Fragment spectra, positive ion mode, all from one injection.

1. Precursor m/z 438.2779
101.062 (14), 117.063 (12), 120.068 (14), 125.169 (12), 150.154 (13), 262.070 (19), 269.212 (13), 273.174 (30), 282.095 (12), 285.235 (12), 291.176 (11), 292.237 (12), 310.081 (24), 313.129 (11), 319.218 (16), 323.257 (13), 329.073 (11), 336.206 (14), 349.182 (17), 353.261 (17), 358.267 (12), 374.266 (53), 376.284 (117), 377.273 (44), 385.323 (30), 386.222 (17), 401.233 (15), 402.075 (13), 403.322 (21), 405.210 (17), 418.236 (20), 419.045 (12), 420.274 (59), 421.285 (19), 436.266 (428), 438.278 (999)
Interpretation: No annotation. Retention 16.2 min.

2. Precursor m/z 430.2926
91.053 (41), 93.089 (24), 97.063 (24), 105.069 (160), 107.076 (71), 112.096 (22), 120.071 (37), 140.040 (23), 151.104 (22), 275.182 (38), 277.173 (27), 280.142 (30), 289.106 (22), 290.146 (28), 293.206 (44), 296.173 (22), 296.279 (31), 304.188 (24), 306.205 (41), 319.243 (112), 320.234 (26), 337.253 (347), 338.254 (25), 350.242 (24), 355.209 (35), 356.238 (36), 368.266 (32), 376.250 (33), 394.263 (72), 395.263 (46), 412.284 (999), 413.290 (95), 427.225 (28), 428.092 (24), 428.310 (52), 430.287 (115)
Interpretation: Ion formula C26H40NO4+; adduct and structure open. Retention 14.3 min.
Fragment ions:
  412.284: C26H38NO3+ (loss of H2O)
  337.253: C24H33O+ (loss of C2H7NO3)
  319.243: C24H31+
  306.205: C18H28NO3+
  105.069: C8H9+
  91.053: C7H7+

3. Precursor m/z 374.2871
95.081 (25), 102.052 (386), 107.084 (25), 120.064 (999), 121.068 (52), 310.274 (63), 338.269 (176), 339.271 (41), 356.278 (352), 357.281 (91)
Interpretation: Ion C20H40NO5+, likely [M+H]+ of C20H39NO5; structure open. Retention 17.9 min.
Fragment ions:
  356.278: C20H38NO4+ (loss of H2O)
  338.269: C20H36NO3+ (loss of 2 H2O)
  310.274: C19H36NO2+ (loss of CH2O2 + H2O)
  120.064: C4H10NO3+

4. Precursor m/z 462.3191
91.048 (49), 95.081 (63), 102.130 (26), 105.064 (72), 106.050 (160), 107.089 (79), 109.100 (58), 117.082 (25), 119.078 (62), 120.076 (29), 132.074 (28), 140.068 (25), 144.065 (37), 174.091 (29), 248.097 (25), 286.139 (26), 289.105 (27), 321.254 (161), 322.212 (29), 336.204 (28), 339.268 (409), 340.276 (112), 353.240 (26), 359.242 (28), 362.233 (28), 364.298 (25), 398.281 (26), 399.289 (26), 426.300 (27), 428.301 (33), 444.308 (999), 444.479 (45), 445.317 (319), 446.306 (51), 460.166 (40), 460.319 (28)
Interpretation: Ion formula C27H44NO5+; adduct and structure open. Retention 16.4 min.
Fragment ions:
  444.308: C27H42NO4+ (loss of H2O)
  339.268: C24H35O+
  321.254: C24H33+
  109.100: C8H13+
  106.050: C3H8NO3+

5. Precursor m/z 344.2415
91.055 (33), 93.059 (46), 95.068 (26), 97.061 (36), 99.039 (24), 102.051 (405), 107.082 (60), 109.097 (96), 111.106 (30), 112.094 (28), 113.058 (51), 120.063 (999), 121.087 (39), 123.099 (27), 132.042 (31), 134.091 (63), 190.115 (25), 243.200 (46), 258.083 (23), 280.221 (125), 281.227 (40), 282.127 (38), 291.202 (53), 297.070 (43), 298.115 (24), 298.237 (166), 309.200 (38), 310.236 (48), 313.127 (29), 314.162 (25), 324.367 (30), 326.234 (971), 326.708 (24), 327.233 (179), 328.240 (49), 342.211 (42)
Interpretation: Ion C18H34NO5+, likely [M+H]+ of C18H33NO5; structure open. Retention 15.9 min.
Structure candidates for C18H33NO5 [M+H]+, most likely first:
  CCCCC(=O)CCCCCCCCC(=O)NC(C(=O)O)C(C)O (in silico): 11%
  none of these: 89%
Fragment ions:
  326.234: C18H32NO4+ (loss of H2O)
  298.237: C17H32NO3+ (loss of CH2O2)
  120.063: C4H10NO3+
  113.058: C6H9O2+

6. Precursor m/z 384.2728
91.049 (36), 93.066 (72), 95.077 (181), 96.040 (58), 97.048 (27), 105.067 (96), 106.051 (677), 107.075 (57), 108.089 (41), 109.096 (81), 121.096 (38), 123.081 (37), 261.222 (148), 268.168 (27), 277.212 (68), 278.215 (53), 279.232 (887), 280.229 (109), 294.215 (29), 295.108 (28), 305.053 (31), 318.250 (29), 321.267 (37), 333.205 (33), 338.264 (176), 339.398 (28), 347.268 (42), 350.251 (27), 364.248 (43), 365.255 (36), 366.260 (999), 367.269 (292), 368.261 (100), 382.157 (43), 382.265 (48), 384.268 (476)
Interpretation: Best formula C21H37NO5 as [M+H]+; not identified further. Retention 16.1 min.
Fragment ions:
  366.260: C21H36NO4+ (loss of H2O)
  338.264: C20H36NO3+ (loss of CH2O2)
  279.232: C18H31O2+
  277.212: C18H29O2+
  261.222: C18H29O+
  106.051: C3H8NO3+

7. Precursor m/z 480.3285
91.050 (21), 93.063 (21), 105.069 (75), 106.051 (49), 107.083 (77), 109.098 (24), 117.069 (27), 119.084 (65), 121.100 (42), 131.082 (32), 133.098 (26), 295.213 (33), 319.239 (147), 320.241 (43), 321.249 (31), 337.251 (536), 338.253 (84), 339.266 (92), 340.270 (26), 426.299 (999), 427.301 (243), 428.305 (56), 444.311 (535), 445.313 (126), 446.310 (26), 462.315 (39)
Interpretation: Ion C27H46NO6+, likely [M+H]+ of C27H45NO6; structure open. Likely class: Steroids and steroid derivatives. Retention 15.9 min.
Fragment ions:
  444.311: C27H42NO4+ (loss of 2 H2O)
  426.299: C27H40NO3+ (loss of 3 H2O)
  339.266: C24H35O+
  337.251: C24H33O+
  319.239: C24H31+
  121.100: C9H13+
  119.084: C9H11+
  107.083: C8H11+
  106.051: C3H8NO3+
  105.069: C8H9+

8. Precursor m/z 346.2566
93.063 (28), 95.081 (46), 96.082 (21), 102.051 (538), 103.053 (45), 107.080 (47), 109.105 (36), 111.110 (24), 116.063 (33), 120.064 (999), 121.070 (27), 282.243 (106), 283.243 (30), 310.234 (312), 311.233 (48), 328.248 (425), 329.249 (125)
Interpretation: Ion C18H36NO5+, likely [M+H]+ of C18H35NO5; structure open. Retention 15.1 min.
Fragment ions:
  328.248: C18H34NO4+ (loss of H2O)
  310.234: C18H32NO3+ (loss of 2 H2O)
  282.243: C17H32NO2+ (loss of CH2O2 + H2O)
  120.064: C4H10NO3+

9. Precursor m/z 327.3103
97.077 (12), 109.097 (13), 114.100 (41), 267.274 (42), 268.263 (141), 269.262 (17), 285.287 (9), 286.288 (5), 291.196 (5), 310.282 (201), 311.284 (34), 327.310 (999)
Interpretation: Ion C18H39N4O+, likely [M+H]+ of C18H38N4O; structure open. Retention 16.3 min.
Structure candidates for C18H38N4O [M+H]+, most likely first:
  5-(diaminomethylideneamino)-N-dodecylpentanamide, CCCCCCCCCCCCNC(=O)CCCCN=C(N)N: 9%
  N-[4-(diaminomethylideneamino)butyl]tridecanamide, CCCCCCCCCCCCC(=O)NCCCCNC(=N)N (in silico): 6%
  none of these: 85%
Fragment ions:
  327.310: precursor
  310.282: C18H36N3O+ (loss of NH3)
  285.287: C17H37N2O+ (loss of CH2N2)
  268.263: C17H34NO+ (loss of CH5N3)
  97.077: C5H9N2+

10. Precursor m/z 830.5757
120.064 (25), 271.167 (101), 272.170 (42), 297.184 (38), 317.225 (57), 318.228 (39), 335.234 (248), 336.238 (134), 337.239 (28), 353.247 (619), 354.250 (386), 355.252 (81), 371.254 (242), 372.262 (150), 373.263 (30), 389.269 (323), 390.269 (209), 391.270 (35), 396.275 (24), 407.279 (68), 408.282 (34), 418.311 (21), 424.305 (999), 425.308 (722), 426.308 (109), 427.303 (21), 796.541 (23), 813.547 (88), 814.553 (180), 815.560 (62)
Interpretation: Ion formula C48H80NO10+; adduct and structure open. Another ion of the same compound would help confirm this. Retention 15.1 min.
Fragment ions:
  813.547: C48H77O10+ (loss of NH3)
  426.308: C20H44NO8+
  424.305: C24H42NO5+
  407.279: C24H39O5+
  389.269: C24H37O4+
  371.254: C24H35O3+
  354.250: C16H36NO7+
  353.247: C24H33O2+
  336.238: C16H34NO6+
  335.234: C24H31O+
  317.225: C24H29+
  271.167: C18H23O2+

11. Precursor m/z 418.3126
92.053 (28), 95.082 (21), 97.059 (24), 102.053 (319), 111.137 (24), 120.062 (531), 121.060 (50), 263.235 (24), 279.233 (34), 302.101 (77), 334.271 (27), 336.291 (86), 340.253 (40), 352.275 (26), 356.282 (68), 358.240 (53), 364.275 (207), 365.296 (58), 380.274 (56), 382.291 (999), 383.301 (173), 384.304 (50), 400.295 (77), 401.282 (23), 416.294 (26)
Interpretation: Ion C22H44NO6+, likely [M+H]+ of C22H43NO6; structure open. Retention 16.3 min.
Structure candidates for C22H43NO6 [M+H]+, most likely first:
  2-(9,10-dihydroxyoctadecanoylamino)-3-hydroxybutanoic acid, CCCCCCCCC(O)C(O)CCCCCCCC(=O)NC(C(=O)O)C(C)O: 11%
  none of these: 89%
Fragment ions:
  382.291: C22H40NO4+ (loss of 2 H2O)
  356.282: C20H38NO4+ (loss of C2H6O2)
  336.291: C21H38NO2+ (loss of CH6O4)
  102.053: C4H8NO2+

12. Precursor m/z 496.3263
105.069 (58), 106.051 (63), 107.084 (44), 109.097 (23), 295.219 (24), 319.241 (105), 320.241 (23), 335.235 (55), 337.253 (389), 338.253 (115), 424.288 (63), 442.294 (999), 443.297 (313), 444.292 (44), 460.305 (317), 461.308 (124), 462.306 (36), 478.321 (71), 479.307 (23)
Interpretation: Ion C27H46NO7+, likely [M+H]+ of C27H45NO7; structure open. Retention 13.6 min.
Fragment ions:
  460.305: C27H42NO5+ (loss of 2 H2O)
  444.292: C23H42NO7+ (loss of C4H4)
  442.294: C27H40NO4+ (loss of 3 H2O)
  424.288: C27H38NO3+ (loss of H8O4)
  338.253: C16H36NO6+
  335.235: C24H31O+
  319.241: C24H31+
  107.084: C8H11+
  106.051: C3H8NO3+
  105.069: C8H9+

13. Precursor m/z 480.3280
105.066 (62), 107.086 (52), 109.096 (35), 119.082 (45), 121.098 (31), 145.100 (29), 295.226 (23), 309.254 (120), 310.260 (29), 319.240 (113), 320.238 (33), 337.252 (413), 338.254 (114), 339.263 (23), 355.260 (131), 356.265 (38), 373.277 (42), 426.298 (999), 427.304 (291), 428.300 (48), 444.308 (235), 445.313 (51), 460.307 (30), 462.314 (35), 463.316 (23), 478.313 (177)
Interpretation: Ion C27H46NO6+, likely [M+H]+ of C27H45NO6; structure open. Likely class: Steroids and steroid derivatives. Retention 14.9 min.
Fragment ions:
  444.308: C27H42NO4+ (loss of 2 H2O)
  426.298: C27H40NO3+ (loss of 3 H2O)
  355.260: C24H35O2+
  337.252: C24H33O+
  319.240: C24H31+
  107.086: C8H11+

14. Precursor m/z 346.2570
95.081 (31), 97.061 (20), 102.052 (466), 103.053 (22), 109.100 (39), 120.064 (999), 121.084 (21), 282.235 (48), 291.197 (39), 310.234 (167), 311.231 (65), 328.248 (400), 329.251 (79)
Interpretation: Ion C18H36NO5+, likely [M+H]+ of C18H35NO5; structure open. Retention 15.2 min.
Fragment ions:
  328.248: C18H34NO4+ (loss of H2O)
  310.234: C18H32NO3+ (loss of 2 H2O)
  120.064: C4H10NO3+

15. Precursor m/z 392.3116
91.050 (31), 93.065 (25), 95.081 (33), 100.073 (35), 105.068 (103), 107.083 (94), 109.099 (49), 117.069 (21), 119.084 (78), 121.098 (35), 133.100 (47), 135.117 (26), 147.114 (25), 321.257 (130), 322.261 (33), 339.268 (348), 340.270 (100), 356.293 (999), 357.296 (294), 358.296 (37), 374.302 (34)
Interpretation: Ion C24H42NO3+, likely [M+H]+ of C24H41NO3; structure open. Retention 17.7 min.
Structure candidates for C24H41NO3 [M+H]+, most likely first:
  CC(CCC(N)=O)C1CCC2C3CCC4CC(O)CCC4(C)C3CC(O)C12C: 24%
  CC(CCC(N)=O)C1CCC2C3C(O)CC4CC(O)CCC4(C)C3CCC12C: 11%
  CC(CCC(N)=O)C1CCC2C3CC(O)C4CC(O)CCC4(C)C3CCC12C (in silico): 4%
  none of these: 61%
Fragment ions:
  356.293: C24H38NO+ (loss of 2 H2O)
  339.268: C24H35O+ (loss of 2 H2O + NH3)
  321.257: C24H33+ (loss of H9NO3)
  133.100: C10H13+
  119.084: C9H11+
  109.099: C8H13+
  105.068: C8H9+

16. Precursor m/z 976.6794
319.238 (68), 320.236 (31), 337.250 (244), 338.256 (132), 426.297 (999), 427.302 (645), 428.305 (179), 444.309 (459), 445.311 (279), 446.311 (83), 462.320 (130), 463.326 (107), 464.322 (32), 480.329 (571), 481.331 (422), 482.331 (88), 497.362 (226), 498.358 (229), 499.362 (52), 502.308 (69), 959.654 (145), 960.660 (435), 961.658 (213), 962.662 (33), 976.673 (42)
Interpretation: Ion C54H94N3O12+, likely [2M+NH4]+ of C27H45NO6; structure open. Likely class: Steroids and steroid derivatives. Another ion of the same compound would help confirm this. Retention 14.9 min.
Fragment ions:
  976.673: precursor
  959.654: C54H91N2O12+ (loss of NH3)

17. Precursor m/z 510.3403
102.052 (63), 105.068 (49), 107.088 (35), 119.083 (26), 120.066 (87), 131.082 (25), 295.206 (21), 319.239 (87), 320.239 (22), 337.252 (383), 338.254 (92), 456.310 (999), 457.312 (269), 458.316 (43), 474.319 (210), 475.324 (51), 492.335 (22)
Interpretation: Ion formula C28H48NO7+; adduct and structure open. Retention 14.1 min.
Fragment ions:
  474.319: C28H44NO5+ (loss of 2 H2O)
  456.310: C28H42NO4+ (loss of 3 H2O)
  120.066: C4H10NO3+
  105.068: C8H9+

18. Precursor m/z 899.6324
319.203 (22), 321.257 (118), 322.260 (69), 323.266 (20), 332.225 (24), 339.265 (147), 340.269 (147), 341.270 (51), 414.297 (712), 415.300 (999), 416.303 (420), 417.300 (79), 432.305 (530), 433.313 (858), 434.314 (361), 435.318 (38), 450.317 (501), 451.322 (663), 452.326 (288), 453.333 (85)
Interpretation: Ion formula C52H87N2O10+; adduct and structure open. Likely class: Steroids and steroid derivatives. Retention 16.8 min.
Fragment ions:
  433.313: C23H45O7+
  417.300: C26H41O4+
  414.297: C26H40NO3+
  321.257: C24H33+

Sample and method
Species: Bacillus axarquiensis
Mass spectrometer: micrOTOF-Q II
Method: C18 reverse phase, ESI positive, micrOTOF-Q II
Insecticidal activity class: C
Medium: A1 liquid medium
Extract: ethyl acetate
Material: bacterial culture extract
Project: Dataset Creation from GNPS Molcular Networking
Tags: Marine, Bacteria
Accession: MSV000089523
